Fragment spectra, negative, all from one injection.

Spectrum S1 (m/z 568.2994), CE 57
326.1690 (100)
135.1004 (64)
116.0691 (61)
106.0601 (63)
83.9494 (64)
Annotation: Unassigned. Eluted at 1.6 min.

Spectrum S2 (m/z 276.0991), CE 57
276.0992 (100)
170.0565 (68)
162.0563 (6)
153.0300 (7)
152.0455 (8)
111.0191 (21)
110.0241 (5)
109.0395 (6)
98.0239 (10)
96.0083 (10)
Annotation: Ion C13H14N3O4-, likely [M-H]- of C13H15N3O4; structure open. Class: Carboxylic acids and derivatives. (p = 0.92). Eluted at 1.7 min.
Peak assignments: m/z 96.0083 C4H2NO2-; m/z 98.0239 C4H4NO2-; m/z 109.0395 C5H5N2O-; m/z 110.0241 C5H4NO2-; m/z 111.0191 C4H3N2O2-; m/z 152.0455 C6H6N3O2-; m/z 153.0300 C6H5N2O3-; m/z 162.0563 C9H8NO2-; m/z 170.0565 C6H8N3O3-; m/z 276.0992 C13H14N3O4- (precursor)
Chance of each structure for C13H15N3O4 [M-H]-: NC(=O)CC1NC(=O)C(Cc2ccc(O)cc2)NC1=O (in silico): 0.18; O=C1CNC(=O)C(Cc2ccc(O)cc2)NC(=O)CN1 (in silico): 0.03; not listed: 0.79

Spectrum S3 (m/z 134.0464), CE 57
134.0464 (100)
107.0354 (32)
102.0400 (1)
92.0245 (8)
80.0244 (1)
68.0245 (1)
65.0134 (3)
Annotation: Level 2: Adenine | C5H5N5 | [M-H]- | c1(N)nc[nH]c2ncnc1-2. Belongs to Imidazopyrimidines. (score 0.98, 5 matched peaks). Eluted at 1.6 min.
Peak assignments: m/z 65.0134 C3HN2- (C2H3N3 lost); m/z 80.0244 C3H2N3- (C2H2N2 lost); m/z 92.0245 C4H2N3- (CH2N2 lost); m/z 107.0354 C4H3N4- (HCN lost); m/z 134.0464 C5H4N5- (precursor)

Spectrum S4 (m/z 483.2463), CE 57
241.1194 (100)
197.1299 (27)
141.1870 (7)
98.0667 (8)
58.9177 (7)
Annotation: Composition C22H35N4O8-; not identified further. Class: Carboxylic acids and derivatives. Another ion of the same compound would help confirm this. (p = 0.98). Eluted at 1.7 min.
Peak assignments: m/z 241.1194 C11H17N2O4-

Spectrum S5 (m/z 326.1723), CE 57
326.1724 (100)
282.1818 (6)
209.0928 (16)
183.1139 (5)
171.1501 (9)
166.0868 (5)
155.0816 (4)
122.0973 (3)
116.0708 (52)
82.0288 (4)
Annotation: Composition C15H24N3O5-; not identified further. (p = 1.00). Eluted at 1.6 min.
Peak assignments: m/z 82.0288 C4H4NO-; m/z 116.0708 C5H10NO2-; m/z 122.0973 C8H12N-; m/z 155.0816 C7H11N2O2-; m/z 166.0868 C9H12NO2-; m/z 171.1501 C9H19N2O-; m/z 183.1139 C9H15N2O2-; m/z 209.0928 C10H13N2O3-; m/z 282.1818 C14H24N3O3- (CO2 lost); m/z 326.1724 C15H24N3O5- (precursor)

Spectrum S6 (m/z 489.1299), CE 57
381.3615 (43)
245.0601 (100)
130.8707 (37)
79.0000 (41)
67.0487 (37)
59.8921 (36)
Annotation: Unknown. Eluted at 1.7 min.

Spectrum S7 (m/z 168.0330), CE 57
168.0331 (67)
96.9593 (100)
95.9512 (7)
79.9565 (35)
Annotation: Ion C4H10NO4S-, likely [M-H]- of C4H11NO4S; structure open. Class: Organic sulfuric acids and derivatives. (p = 1.00). Eluted at 1.5 min.
Peak assignments: m/z 96.9593 HO4S- (C4H9N lost); m/z 168.0331 C4H10NO4S- (precursor)
Chance of each structure for C4H11NO4S [M-H]-: [2-(dimethylamino)ethoxy]sulfonic acid, CN(C)CCOS(=O)(=O)O: 0.18; 2-(ethylamino)ethyl hydrogen sulfate, CCNCCOS(=O)(=O)O: 0.07; (2-amino-2-methylpropyl) hydrogen sulfate, CC(C)(N)COS(=O)(=O)O: 0.03; not listed: 0.72

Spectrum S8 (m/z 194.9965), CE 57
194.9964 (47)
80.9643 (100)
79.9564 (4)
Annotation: Ion C5H7O6S-, likely [M-H]- of C5H8O6S; structure open. (p = 0.99). Eluted at 1.6 min.
Peak assignments: m/z 80.9643 HO3S-; m/z 194.9964 C5H7O6S- (precursor)
Chance of each structure for C5H8O6S [M-H]-: O=C(O)C(=O)CCCS(=O)(=O)O (in silico): 0.07; 2-oxo-4-sulfopentanoic acid, CC(CC(=O)C(=O)O)S(=O)(=O)O: 0.05; COC(=O)C(=O)CCS(=O)(=O)O (in silico): 0.03; not listed: 0.85

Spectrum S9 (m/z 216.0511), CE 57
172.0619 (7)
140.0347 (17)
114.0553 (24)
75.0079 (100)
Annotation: Ion C8H10NO6-, likely [M-H]- of C8H11NO6; structure open. Class: Carboxylic acids and derivatives. (p = 0.98). Eluted at 1.6 min.
Peak assignments: m/z 75.0079 C2H3O3-; m/z 114.0553 C5H8NO2-; m/z 140.0347 C6H6NO3- (C2H4O3 lost)
Chance of each structure for C8H11NO6 [M-H]-: O=C(O)COC(=O)N1CCCC1C(=O)O (in silico): 0.15; not listed: 0.85

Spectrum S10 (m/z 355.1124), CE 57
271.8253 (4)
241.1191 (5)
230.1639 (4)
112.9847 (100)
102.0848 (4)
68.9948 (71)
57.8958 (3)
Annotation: Ion C13H18F3N2O6-, likely [M+CF3COO]- of C11H18N2O4; structure open. Class: Carboxylic acids and derivatives. Another ion of the same compound would help confirm this. (p = 0.93). Eluted at 1.7 min.
Peak assignments: m/z 68.9948 CF3-; m/z 112.9847 C2F3O2-

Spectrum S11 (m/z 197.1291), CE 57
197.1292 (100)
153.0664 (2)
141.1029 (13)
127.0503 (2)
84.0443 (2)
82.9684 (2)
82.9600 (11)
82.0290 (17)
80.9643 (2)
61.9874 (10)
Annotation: Composition C10H17N2O2-; not identified further. Class: Carboxylic acids and derivatives. (p = 0.99). Eluted at 1.6 min.
Peak assignments: m/z 82.0290 C4H4NO-; m/z 84.0443 C4H6NO-; m/z 127.0503 C5H7N2O2- (C5H10 lost); m/z 141.1029 C7H13N2O- (C3H4O lost); m/z 153.0664 C7H9N2O2- (C3H8 lost); m/z 197.1292 C10H17N2O2- (precursor)

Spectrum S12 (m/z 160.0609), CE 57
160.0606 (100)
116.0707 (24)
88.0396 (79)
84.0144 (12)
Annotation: Ion C6H10NO4-, likely [M-H]- of C6H11NO4; structure open. Class: Carboxylic acids and derivatives. (p = 0.92). Eluted at 1.6 min.
Peak assignments: m/z 88.0396 C3H6NO2- (C3H4O2 lost); m/z 116.0707 C5H10NO2- (CO2 lost); m/z 160.0606 C6H10NO4- (precursor)
Chance of each structure for C6H11NO4 [M-H]-: 3-(2-carboxyethylamino)propanoic acid, O=C(O)CCNCCC(=O)O: 0.13; not listed: 0.87

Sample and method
Acquired on: Thermo Q Exactive HF hybrid Orbitrap
Run type: pooled QC
This injection: chromatography: HILIC; ACQUITY UPLC BEH Amide (150 x 2.1mm,1.7um); material: Media; sample source: bacterial growth media; factor: Pool
Dataset: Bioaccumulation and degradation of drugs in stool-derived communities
